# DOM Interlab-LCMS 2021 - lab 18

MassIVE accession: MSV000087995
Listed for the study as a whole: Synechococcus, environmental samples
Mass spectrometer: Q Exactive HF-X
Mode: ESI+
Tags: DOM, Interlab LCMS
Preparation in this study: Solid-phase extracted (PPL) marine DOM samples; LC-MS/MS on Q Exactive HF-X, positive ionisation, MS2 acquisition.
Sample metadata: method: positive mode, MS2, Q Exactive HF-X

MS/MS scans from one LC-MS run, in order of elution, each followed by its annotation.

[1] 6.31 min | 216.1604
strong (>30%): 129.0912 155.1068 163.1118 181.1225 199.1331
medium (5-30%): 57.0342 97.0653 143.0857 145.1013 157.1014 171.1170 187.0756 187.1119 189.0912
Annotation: C11H22NO3+; most likely C11H18O3 as [M+NH4]+. No structure assigned. (p = 0.97).
Assigned peaks: 199.1331 C11H19O3+ (loss of NH3) | 181.1225 C11H17O2+ (loss of H2O + NH3) | 163.1118 C11H15O+ (loss of 2 H2O + NH3) | 155.1068 C9H15O2+ (loss of C2H7NO) | 145.1013 C11H13+ (loss of H9NO3) | 129.0912 C7H13O2+ (loss of C4H9NO) | 97.0653 C6H9O+ | 57.0342 C3H5O+

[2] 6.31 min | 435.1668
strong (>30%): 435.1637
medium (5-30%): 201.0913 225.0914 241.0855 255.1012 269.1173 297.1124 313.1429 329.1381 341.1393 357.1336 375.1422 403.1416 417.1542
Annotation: Ion formula probably C22H27O9+. (p = 0.90).
Assigned peaks: 435.1637 C22H27O9+ precursor | 417.1542 C22H25O8+ (loss of H2O) | 403.1416 C21H23O8+ (loss of CH4O) | 357.1336 C20H21O6+ (loss of C2H6O3) | 341.1393 C20H21O5+ (loss of C2H6O4) | 329.1381 C19H21O5+ | 313.1429 C19H21O4+ | 297.1124 C18H17O4+ | 269.1173 C17H17O3+ | 255.1012 C16H15O3+ | 241.0855 C15H13O3+ | 225.0914 C15H13O2+ | 201.0913 C13H13O2+

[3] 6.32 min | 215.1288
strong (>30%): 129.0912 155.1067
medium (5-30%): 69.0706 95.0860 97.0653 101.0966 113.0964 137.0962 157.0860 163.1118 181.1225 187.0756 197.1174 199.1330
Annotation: Ion formula C11H19O4+; adduct and structure open. (p = 0.99).
Assigned peaks: 197.1174 C11H17O3+ (loss of H2O) | 157.0860 C8H13O3+ (loss of C3H6O) | 155.1067 C9H15O2+ (loss of C2H4O2) | 137.0962 C9H13O+ (loss of C2H6O3) | 129.0912 C7H13O2+ (loss of C4H6O2) | 113.0964 C7H13O+ | 101.0966 C6H13O+ | 97.0653 C6H9O+ | 95.0860 C7H11+ | 69.0706 C5H9+

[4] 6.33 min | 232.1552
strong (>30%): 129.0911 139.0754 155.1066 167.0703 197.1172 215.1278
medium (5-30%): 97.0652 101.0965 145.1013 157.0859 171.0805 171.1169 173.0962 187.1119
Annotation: C11H22NO4+; most likely C11H18O4 as [M+NH4]+. No structure assigned. (p = 0.99).
Assigned peaks: 215.1278 C11H19O4+ (loss of NH3) | 197.1172 C11H17O3+ (loss of H2O + NH3) | 157.0859 C8H13O3+ (loss of C3H9NO) | 155.1066 C9H15O2+ (loss of C2H7NO2) | 139.0754 C8H11O2+ (loss of C3H11NO2) | 129.0911 C7H13O2+ | 101.0965 C6H13O+ | 97.0652 C6H9O+

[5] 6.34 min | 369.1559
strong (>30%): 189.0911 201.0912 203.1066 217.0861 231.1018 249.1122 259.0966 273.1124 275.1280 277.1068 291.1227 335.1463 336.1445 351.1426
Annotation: Ion formula C18H25O8+; adduct and structure open. (p = 0.99).
Assigned peaks: 351.1426 C18H23O7+ (loss of H2O) | 291.1227 C16H19O5+ (loss of C2H6O3) | 277.1068 C15H17O5+ (loss of C3H8O3) | 275.1280 C16H19O4+ (loss of C2H6O4) | 273.1124 C16H17O4+ (loss of C2H8O4) | 259.0966 C15H15O4+ | 249.1122 C14H17O4+ | 231.1018 C14H15O3+ | 217.0861 C13H13O3+ | 203.1066 C13H15O2+ | 201.0912 C13H13O2+ | 189.0911 C12H13O2+

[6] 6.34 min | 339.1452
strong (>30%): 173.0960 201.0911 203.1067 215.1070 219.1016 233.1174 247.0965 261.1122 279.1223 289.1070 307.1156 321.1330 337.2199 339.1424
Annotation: C17H23O7+; most likely C17H22O7 as [M+H]+. No structure assigned. (p = 0.95).
Assigned peaks: 339.1424 C17H23O7+ precursor | 321.1330 C17H21O6+ (loss of H2O) | 289.1070 C16H17O5+ (loss of CH6O2) | 279.1223 C15H19O5+ (loss of C2H4O2) | 261.1122 C15H17O4+ (loss of C2H6O3) | 247.0965 C14H15O4+ (loss of C3H8O3) | 233.1174 C14H17O3+ | 219.1016 C13H15O3+ | 215.1070 C14H15O2+ | 203.1067 C13H15O2+ | 201.0911 C13H13O2+ | 173.0960 C12H13O+

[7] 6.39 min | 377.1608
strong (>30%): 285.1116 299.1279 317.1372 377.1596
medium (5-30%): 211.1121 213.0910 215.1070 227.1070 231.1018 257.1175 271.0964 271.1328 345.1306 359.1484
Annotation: Ion formula C20H25O7+; adduct and structure open. (p = 1.00).
Assigned peaks: 377.1596 C20H25O7+ precursor | 359.1484 C20H23O6+ (loss of H2O) | 317.1372 C18H21O5+ (loss of C2H4O2) | 299.1279 C18H19O4+ (loss of C2H6O3) | 285.1116 C17H17O4+ (loss of C3H8O3) | 271.1328 C17H19O3+ | 271.0964 C16H15O4+ | 257.1175 C16H17O3+ | 231.1018 C14H15O3+ | 227.1070 C15H15O2+ | 215.1070 C14H15O2+ | 213.0910 C14H13O2+ | 211.1121 C15H15O+

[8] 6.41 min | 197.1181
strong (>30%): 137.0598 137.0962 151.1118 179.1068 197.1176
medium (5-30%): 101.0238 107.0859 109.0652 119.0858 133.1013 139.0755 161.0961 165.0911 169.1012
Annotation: Ion formula C11H17O3+; adduct and structure open. (p = 1.00).
Assigned peaks: 197.1176 C11H17O3+ precursor | 179.1068 C11H15O2+ (loss of H2O) | 165.0911 C10H13O2+ (loss of CH4O) | 161.0961 C11H13O+ (loss of 2 H2O) | 151.1118 C10H15O+ (loss of CH2O2) | 139.0755 C8H11O2+ (loss of C3H6O) | 137.0962 C9H13O+ (loss of C2H4O2) | 137.0598 C8H9O2+ (loss of C3H8O) | 133.1013 C10H13+ (loss of CH2O2 + H2O) | 119.0858 C9H11+ (loss of C2H6O3) | 109.0652 C7H9O+ (loss of C4H8O2) | 107.0859 C8H11+ (loss of C3H6O3) | 101.0238 C4H5O3+ (loss of C7H12)

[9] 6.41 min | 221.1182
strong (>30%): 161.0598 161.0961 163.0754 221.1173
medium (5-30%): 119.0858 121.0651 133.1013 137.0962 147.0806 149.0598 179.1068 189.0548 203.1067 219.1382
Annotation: Ion formula C13H17O3+; adduct and structure open. (p = 1.00).
Assigned peaks: 221.1173 C13H17O3+ precursor | 203.1067 C13H15O2+ (loss of H2O) | 179.1068 C11H15O2+ (loss of C2H2O) | 163.0754 C10H11O2+ (loss of C3H6O) | 161.0961 C11H13O+ (loss of C2H4O2) | 161.0598 C10H9O2+ (loss of C3H8O) | 149.0598 C9H9O2+ (loss of C4H8O) | 147.0806 C10H11O+ (loss of C3H6O2) | 137.0962 C9H13O+ (loss of C4H4O2) | 133.1013 C10H13+ (loss of C3H4O3) | 121.0651 C8H9O+ | 119.0858 C9H11+

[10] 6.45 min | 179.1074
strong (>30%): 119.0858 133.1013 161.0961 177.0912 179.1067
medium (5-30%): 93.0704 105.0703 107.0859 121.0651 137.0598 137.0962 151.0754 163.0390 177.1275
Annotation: Ion formula C11H15O2+; adduct and structure open. (p = 1.00) May be an in-source fragment of 8.
Assigned peaks: 179.1067 C11H15O2+ precursor | 161.0961 C11H13O+ (loss of H2O) | 151.0754 C9H11O2+ (loss of C2H4) | 137.0962 C9H13O+ (loss of C2H2O) | 137.0598 C8H9O2+ (loss of C3H6) | 133.1013 C10H13+ (loss of CH2O2) | 121.0651 C8H9O+ (loss of C3H6O) | 119.0858 C9H11+ (loss of C2H4O2) | 107.0859 C8H11+ (loss of C3H4O2) | 105.0703 C8H9+ (loss of C3H6O2) | 93.0704 C7H9+ (loss of C4H6O2)

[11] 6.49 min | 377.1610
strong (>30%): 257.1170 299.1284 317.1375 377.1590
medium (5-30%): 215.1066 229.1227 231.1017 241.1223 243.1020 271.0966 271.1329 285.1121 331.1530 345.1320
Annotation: Ion formula C20H25O7+; adduct and structure open. (p = 1.00).
Assigned peaks: 377.1590 C20H25O7+ precursor | 345.1320 C19H21O6+ (loss of CH4O) | 331.1530 C19H23O5+ (loss of CH2O2) | 317.1375 C18H21O5+ (loss of C2H4O2) | 299.1284 C18H19O4+ (loss of C2H6O3) | 285.1121 C17H17O4+ (loss of C3H8O3) | 271.1329 C17H19O3+ | 271.0966 C16H15O4+ | 257.1170 C16H17O3+ | 243.1020 C15H15O3+ | 241.1223 C16H17O2+ | 231.1017 C14H15O3+ | 229.1227 C15H17O2+ | 215.1066 C14H15O2+

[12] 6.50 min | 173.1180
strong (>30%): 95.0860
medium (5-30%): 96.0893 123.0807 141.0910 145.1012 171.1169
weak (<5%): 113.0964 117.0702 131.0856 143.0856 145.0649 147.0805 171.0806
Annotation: C9H17O3+; most likely C9H16O3 as [M+H]+. No structure assigned. (p = 0.93).
Assigned peaks: 141.0910 C8H13O2+ (loss of CH4O) | 123.0807 C8H11O+ (loss of CH6O2) | 113.0964 C7H13O+ (loss of C2H4O2) | 95.0860 C7H11+ (loss of C2H6O3)

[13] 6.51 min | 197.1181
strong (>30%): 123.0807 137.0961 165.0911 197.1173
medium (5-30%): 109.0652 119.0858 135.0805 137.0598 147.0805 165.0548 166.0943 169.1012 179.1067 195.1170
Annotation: Ion formula C11H17O3+; adduct and structure open. (p = 1.00).
Assigned peaks: 197.1173 C11H17O3+ precursor | 179.1067 C11H15O2+ (loss of H2O) | 165.0911 C10H13O2+ (loss of CH4O) | 147.0805 C10H11O+ (loss of CH6O2) | 137.0961 C9H13O+ (loss of C2H4O2) | 137.0598 C8H9O2+ (loss of C3H8O) | 135.0805 C9H11O+ (loss of C2H6O2) | 123.0807 C8H11O+ (loss of C3H6O2) | 119.0858 C9H11+ (loss of C2H6O3) | 109.0652 C7H9O+ (loss of C4H8O2)

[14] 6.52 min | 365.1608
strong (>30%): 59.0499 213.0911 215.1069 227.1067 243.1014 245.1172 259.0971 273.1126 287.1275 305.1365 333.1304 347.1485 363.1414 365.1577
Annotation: Ion formula C19H25O7+; adduct and structure open. (p = 0.99).
Assigned peaks: 365.1577 C19H25O7+ precursor | 347.1485 C19H23O6+ (loss of H2O) | 287.1275 C17H19O4+ (loss of C2H6O3) | 273.1126 C16H17O4+ (loss of C3H8O3) | 259.0971 C15H15O4+ | 245.1172 C15H17O3+ | 243.1014 C15H15O3+ | 227.1067 C15H15O2+ | 215.1069 C14H15O2+ | 213.0911 C14H13O2+ | 59.0499 C3H7O+

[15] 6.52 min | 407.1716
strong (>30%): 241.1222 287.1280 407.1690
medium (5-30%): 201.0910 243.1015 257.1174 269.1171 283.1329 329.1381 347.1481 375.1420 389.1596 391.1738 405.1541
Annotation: Ion formula C21H27O8+; adduct and structure open. (p = 0.98).
Assigned peaks: 407.1690 C21H27O8+ precursor | 389.1596 C21H25O7+ (loss of H2O) | 347.1481 C19H23O6+ (loss of C2H4O2) | 329.1381 C19H21O5+ (loss of C2H6O3) | 287.1280 C17H19O4+ | 283.1329 C18H19O3+ | 269.1171 C17H17O3+ | 257.1174 C16H17O3+ | 243.1015 C15H15O3+ | 241.1222 C16H17O2+ | 201.0910 C13H13O2+

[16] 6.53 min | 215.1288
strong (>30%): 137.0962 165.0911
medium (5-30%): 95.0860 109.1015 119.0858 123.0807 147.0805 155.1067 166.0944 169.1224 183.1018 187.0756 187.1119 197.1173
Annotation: Ion formula C11H19O4+; adduct and structure open. (p = 1.00).
Assigned peaks: 197.1173 C11H17O3+ (loss of H2O) | 183.1018 C10H15O3+ (loss of CH4O) | 169.1224 C10H17O2+ (loss of CH2O2) | 165.0911 C10H13O2+ (loss of CH6O2) | 155.1067 C9H15O2+ (loss of C2H4O2) | 147.0805 C10H11O+ (loss of CH8O3) | 137.0962 C9H13O+ (loss of C2H6O3) | 123.0807 C8H11O+ (loss of C3H8O3) | 119.0858 C9H11+ (loss of C2H8O4) | 109.1015 C8H13+ | 95.0860 C7H11+

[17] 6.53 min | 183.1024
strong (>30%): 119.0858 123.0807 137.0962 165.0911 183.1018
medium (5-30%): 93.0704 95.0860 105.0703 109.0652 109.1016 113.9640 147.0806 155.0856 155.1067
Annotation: Ion formula C10H15O3+; adduct and structure open. (p = 1.00).
Assigned peaks: 183.1018 C10H15O3+ precursor | 165.0911 C10H13O2+ (loss of H2O) | 155.1067 C9H15O2+ (loss of CO) | 147.0806 C10H11O+ (loss of 2 H2O) | 137.0962 C9H13O+ (loss of CH2O2) | 123.0807 C8H11O+ (loss of C2H4O2) | 119.0858 C9H11+ (loss of CH2O2 + H2O) | 109.1016 C8H13+ (loss of C2H2O3) | 109.0652 C7H9O+ (loss of C3H6O2) | 105.0703 C8H9+ (loss of C2H6O3) | 95.0860 C7H11+ (loss of C3H4O3) | 93.0704 C7H9+ (loss of C3H6O3)

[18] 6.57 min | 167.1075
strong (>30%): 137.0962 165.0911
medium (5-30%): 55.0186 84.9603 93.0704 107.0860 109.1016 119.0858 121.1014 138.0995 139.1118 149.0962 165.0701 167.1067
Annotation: Ion formula C10H15O2+; adduct and structure open. (p = 1.00).
Assigned peaks: 167.1067 C10H15O2+ precursor | 149.0962 C10H13O+ (loss of H2O) | 139.1118 C9H15O+ (loss of CO) | 137.0962 C9H13O+ (loss of CH2O) | 121.1014 C9H13+ (loss of CH2O2) | 119.0858 C9H11+ (loss of CH4O2) | 109.1016 C8H13+ (loss of C2H2O2) | 107.0860 C8H11+ (loss of C2H4O2) | 93.0704 C7H9+ (loss of C3H6O2) | 55.0186 C3H3O+

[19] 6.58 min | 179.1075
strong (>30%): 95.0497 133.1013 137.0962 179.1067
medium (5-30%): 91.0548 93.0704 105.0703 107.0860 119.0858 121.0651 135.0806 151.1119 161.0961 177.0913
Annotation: Ion formula C11H15O2+; adduct and structure open. (p = 1.00).
Assigned peaks: 179.1067 C11H15O2+ precursor | 161.0961 C11H13O+ (loss of H2O) | 151.1119 C10H15O+ (loss of CO) | 137.0962 C9H13O+ (loss of C2H2O) | 135.0806 C9H11O+ (loss of C2H4O) | 133.1013 C10H13+ (loss of CH2O2) | 121.0651 C8H9O+ (loss of C3H6O) | 119.0858 C9H11+ (loss of C2H4O2) | 107.0860 C8H11+ (loss of C3H4O2) | 105.0703 C8H9+ (loss of C3H6O2) | 95.0497 C6H7O+ (loss of C5H8O) | 93.0704 C7H9+ (loss of C4H6O2) | 91.0548 C7H7+ (loss of C4H8O2)

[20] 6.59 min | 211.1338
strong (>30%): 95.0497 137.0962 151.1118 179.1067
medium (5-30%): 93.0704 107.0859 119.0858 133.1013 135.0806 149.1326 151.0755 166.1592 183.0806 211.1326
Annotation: C12H19O3+; most likely C12H18O3 as [M+H]+. No structure assigned. (p = 0.94).
Assigned peaks: 211.1326 C12H19O3+ precursor | 179.1067 C11H15O2+ (loss of CH4O) | 151.1118 C10H15O+ (loss of C2H4O2) | 151.0755 C9H11O2+ (loss of C3H8O) | 149.1326 C11H17+ (loss of CH2O3) | 137.0962 C9H13O+ (loss of C3H6O2) | 135.0806 C9H11O+ (loss of C3H8O2) | 133.1013 C10H13+ (loss of C2H6O3) | 119.0858 C9H11+ (loss of C3H8O3) | 107.0859 C8H11+ | 95.0497 C6H7O+ | 93.0704 C7H9+

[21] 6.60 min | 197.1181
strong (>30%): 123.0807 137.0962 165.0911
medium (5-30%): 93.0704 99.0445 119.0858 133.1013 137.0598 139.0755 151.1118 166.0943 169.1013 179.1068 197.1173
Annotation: Ion formula C11H17O3+; adduct and structure open. (p = 1.00).
Assigned peaks: 197.1173 C11H17O3+ precursor | 179.1068 C11H15O2+ (loss of H2O) | 165.0911 C10H13O2+ (loss of CH4O) | 151.1118 C10H15O+ (loss of CH2O2) | 139.0755 C8H11O2+ (loss of C3H6O) | 137.0962 C9H13O+ (loss of C2H4O2) | 137.0598 C8H9O2+ (loss of C3H8O) | 133.1013 C10H13+ (loss of CH2O2 + H2O) | 123.0807 C8H11O+ (loss of C3H6O2) | 119.0858 C9H11+ (loss of C2H6O3) | 99.0445 C5H7O2+ (loss of C6H10O) | 93.0704 C7H9+

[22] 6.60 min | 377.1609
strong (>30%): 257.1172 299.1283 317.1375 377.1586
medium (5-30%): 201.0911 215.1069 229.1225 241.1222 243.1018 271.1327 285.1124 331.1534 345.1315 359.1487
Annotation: Ion formula C20H25O7+; adduct and structure open. (p = 1.00).
Assigned peaks: 377.1586 C20H25O7+ precursor | 359.1487 C20H23O6+ (loss of H2O) | 331.1534 C19H23O5+ (loss of CH2O2) | 317.1375 C18H21O5+ (loss of C2H4O2) | 299.1283 C18H19O4+ (loss of C2H6O3) | 285.1124 C17H17O4+ (loss of C3H8O3) | 271.1327 C17H19O3+ | 257.1172 C16H17O3+ | 243.1018 C15H15O3+ | 241.1222 C16H17O2+ | 229.1225 C15H17O2+ | 215.1069 C14H15O2+ | 201.0911 C13H13O2+

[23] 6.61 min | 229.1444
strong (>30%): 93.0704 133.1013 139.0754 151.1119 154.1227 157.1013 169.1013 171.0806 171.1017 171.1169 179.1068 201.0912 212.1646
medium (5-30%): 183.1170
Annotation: C12H21O4+; most likely C12H20O4 as [M+H]+. No structure assigned. (p = 0.95).
Assigned peaks: 179.1068 C11H15O2+ (loss of CH6O2) | 171.1017 C9H15O3+ (loss of C3H6O) | 157.1013 C12H13+ (loss of H8O4) | 151.1119 C10H15O+ (loss of C2H6O3) | 139.0754 C8H11O2+ (loss of C4H10O2) | 133.1013 C10H13+ (loss of C2H8O4) | 93.0704 C7H9+

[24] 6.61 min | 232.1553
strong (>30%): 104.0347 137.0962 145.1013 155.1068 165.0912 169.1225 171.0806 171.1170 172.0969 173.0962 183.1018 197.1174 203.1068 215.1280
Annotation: Ion formula C11H22NO4+; adduct and structure open. (p = 1.00).
Assigned peaks: 215.1280 C11H19O4+ (loss of NH3) | 197.1174 C11H17O3+ (loss of H2O + NH3) | 183.1018 C10H15O3+ (loss of CH7NO) | 172.0969 C8H14NO3+ (loss of C3H8O) | 169.1225 C10H17O2+ (loss of CH5NO2) | 165.0912 C10H13O2+ (loss of CH9NO2) | 155.1068 C9H15O2+ (loss of C2H7NO2) | 137.0962 C9H13O+ (loss of C2H9NO3)

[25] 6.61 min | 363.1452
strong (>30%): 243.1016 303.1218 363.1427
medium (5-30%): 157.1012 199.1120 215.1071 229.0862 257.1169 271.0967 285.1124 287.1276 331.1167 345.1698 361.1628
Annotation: Ion formula C19H23O7+; adduct and structure open. (p = 1.00).
Assigned peaks: 363.1427 C19H23O7+ precursor | 331.1167 C18H19O6+ (loss of CH4O) | 303.1218 C17H19O5+ (loss of C2H4O2) | 287.1276 C17H19O4+ (loss of C2H4O3) | 285.1124 C17H17O4+ (loss of C2H6O3) | 271.0967 C16H15O4+ (loss of C3H8O3) | 257.1169 C16H17O3+ | 243.1016 C15H15O3+ | 229.0862 C14H13O3+ | 215.1071 C14H15O2+ | 199.1120 C14H15O+ | 157.1012 C12H13+

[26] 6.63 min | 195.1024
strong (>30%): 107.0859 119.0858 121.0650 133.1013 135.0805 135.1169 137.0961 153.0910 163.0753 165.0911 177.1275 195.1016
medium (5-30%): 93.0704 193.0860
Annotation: Ion formula C11H15O3+; adduct and structure open. (p = 1.00).
Assigned peaks: 195.1016 C11H15O3+ precursor | 165.0911 C10H13O2+ (loss of CH2O) | 163.0753 C10H11O2+ (loss of CH4O) | 153.0910 C9H13O2+ (loss of C2H2O) | 137.0961 C9H13O+ (loss of C2H2O2) | 135.0805 C9H11O+ (loss of C2H4O2) | 133.1013 C10H13+ (loss of CH2O3) | 121.0650 C8H9O+ (loss of C3H6O2) | 119.0858 C9H11+ (loss of C2H4O3) | 107.0859 C8H11+ (loss of C3H4O3) | 93.0704 C7H9+

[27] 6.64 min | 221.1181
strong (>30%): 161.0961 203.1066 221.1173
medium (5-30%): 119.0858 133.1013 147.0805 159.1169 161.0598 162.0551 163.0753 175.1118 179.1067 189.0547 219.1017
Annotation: Ion formula C13H17O3+; adduct and structure open. (p = 0.99).
Assigned peaks: 221.1173 C13H17O3+ precursor | 203.1066 C13H15O2+ (loss of H2O) | 179.1067 C11H15O2+ (loss of C2H2O) | 175.1118 C12H15O+ (loss of CH2O2) | 163.0753 C10H11O2+ (loss of C3H6O) | 161.0961 C11H13O+ (loss of C2H4O2) | 161.0598 C10H9O2+ (loss of C3H8O) | 159.1169 C12H15+ (loss of CH2O3) | 147.0805 C10H11O+ (loss of C3H6O2) | 133.1013 C10H13+ (loss of C3H4O3) | 119.0858 C9H11+

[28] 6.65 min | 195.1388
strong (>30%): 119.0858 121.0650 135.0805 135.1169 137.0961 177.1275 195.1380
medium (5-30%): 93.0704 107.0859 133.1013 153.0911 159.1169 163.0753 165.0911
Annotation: Ion formula C12H19O2+; adduct and structure open. (p = 1.00).
Assigned peaks: 195.1380 C12H19O2+ precursor | 177.1275 C12H17O+ (loss of H2O) | 165.0911 C10H13O2+ (loss of C2H6) | 159.1169 C12H15+ (loss of 2 H2O) | 153.0911 C9H13O2+ (loss of C3H6) | 137.0961 C9H13O+ (loss of C3H6O) | 135.1169 C10H15+ (loss of C2H4O2) | 135.0805 C9H11O+ (loss of C3H8O) | 133.1013 C10H13+ (loss of C2H6O2) | 121.0650 C8H9O+ (loss of C4H10O) | 119.0858 C9H11+ (loss of C3H8O2) | 107.0859 C8H11+ (loss of C4H8O2) | 93.0704 C7H9+

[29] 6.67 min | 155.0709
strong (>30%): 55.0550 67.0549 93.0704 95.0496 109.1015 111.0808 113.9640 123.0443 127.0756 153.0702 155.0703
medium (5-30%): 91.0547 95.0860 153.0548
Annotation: Ion formula C8H11O3+; adduct and structure open. (p = 1.00).
Assigned peaks: 155.0703 C8H11O3+ precursor | 127.0756 C7H11O2+ (loss of CO) | 123.0443 C7H7O2+ (loss of CH4O) | 111.0808 C7H11O+ (loss of CO2) | 95.0496 C6H7O+ (loss of C2H4O2) | 93.0704 C7H9+ (loss of CH2O3) | 91.0547 C7H7+ (loss of CH2O2 + H2O) | 67.0549 C5H7+ (loss of C3H4O3) | 55.0550 C4H7+

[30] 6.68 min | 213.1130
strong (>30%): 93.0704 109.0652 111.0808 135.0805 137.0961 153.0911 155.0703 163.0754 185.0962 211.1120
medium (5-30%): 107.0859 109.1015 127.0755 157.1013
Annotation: C11H17O4+; most likely C11H16O4 as [M+H]+. No structure assigned. (p = 0.95).
Assigned peaks: 163.0754 C10H11O2+ (loss of CH6O2) | 155.0703 C8H11O3+ (loss of C3H6O) | 153.0911 C9H13O2+ (loss of C2H4O2) | 137.0961 C9H13O+ (loss of C2H4O3) | 135.0805 C9H11O+ (loss of C2H6O3) | 127.0755 C7H11O2+ (loss of C4H6O2) | 111.0808 C7H11O+ | 109.1015 C8H13+ | 109.0652 C7H9O+ | 107.0859 C8H11+ | 93.0704 C7H9+

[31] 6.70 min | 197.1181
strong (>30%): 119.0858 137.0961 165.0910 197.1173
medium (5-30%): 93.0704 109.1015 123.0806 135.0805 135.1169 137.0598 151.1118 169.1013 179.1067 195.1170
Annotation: Ion formula C11H17O3+; adduct and structure open. (p = 1.00).
Assigned peaks: 197.1173 C11H17O3+ precursor | 179.1067 C11H15O2+ (loss of H2O) | 165.0910 C10H13O2+ (loss of CH4O) | 151.1118 C10H15O+ (loss of CH2O2) | 137.0961 C9H13O+ (loss of C2H4O2) | 137.0598 C8H9O2+ (loss of C3H8O) | 135.1169 C10H15+ (loss of CH2O3) | 135.0805 C9H11O+ (loss of C2H6O2) | 123.0806 C8H11O+ (loss of C3H6O2) | 119.0858 C9H11+ (loss of C2H6O3) | 109.1015 C8H13+ (loss of C3H4O3) | 93.0704 C7H9+

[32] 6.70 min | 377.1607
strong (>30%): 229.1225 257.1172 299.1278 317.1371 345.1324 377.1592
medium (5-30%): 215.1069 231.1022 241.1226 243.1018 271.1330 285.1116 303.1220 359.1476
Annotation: Ion formula C20H25O7+; adduct and structure open. (p = 1.00).
Assigned peaks: 377.1592 C20H25O7+ precursor | 359.1476 C20H23O6+ (loss of H2O) | 345.1324 C19H21O6+ (loss of CH4O) | 303.1220 C17H19O5+ (loss of C3H6O2) | 299.1278 C18H19O4+ (loss of C2H6O3) | 285.1116 C17H17O4+ (loss of C3H8O3) | 271.1330 C17H19O3+ | 257.1172 C16H17O3+ | 243.1018 C15H15O3+ | 241.1226 C16H17O2+ | 231.1022 C14H15O3+ | 229.1225 C15H17O2+ | 215.1069 C14H15O2+

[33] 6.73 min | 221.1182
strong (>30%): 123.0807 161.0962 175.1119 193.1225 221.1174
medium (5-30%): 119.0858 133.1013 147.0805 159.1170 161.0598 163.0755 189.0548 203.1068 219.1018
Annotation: Ion formula C13H17O3+; adduct and structure open. (p = 1.00).
Assigned peaks: 221.1174 C13H17O3+ precursor | 203.1068 C13H15O2+ (loss of H2O) | 193.1225 C12H17O2+ (loss of CO) | 175.1119 C12H15O+ (loss of CH2O2) | 163.0755 C10H11O2+ (loss of C3H6O) | 161.0962 C11H13O+ (loss of C2H4O2) | 161.0598 C10H9O2+ (loss of C3H8O) | 159.1170 C12H15+ (loss of CH2O3) | 147.0805 C10H11O+ (loss of C3H6O2) | 133.1013 C10H13+ (loss of C3H4O3) | 123.0807 C8H11O+ (loss of C5H6O2) | 119.0858 C9H11+
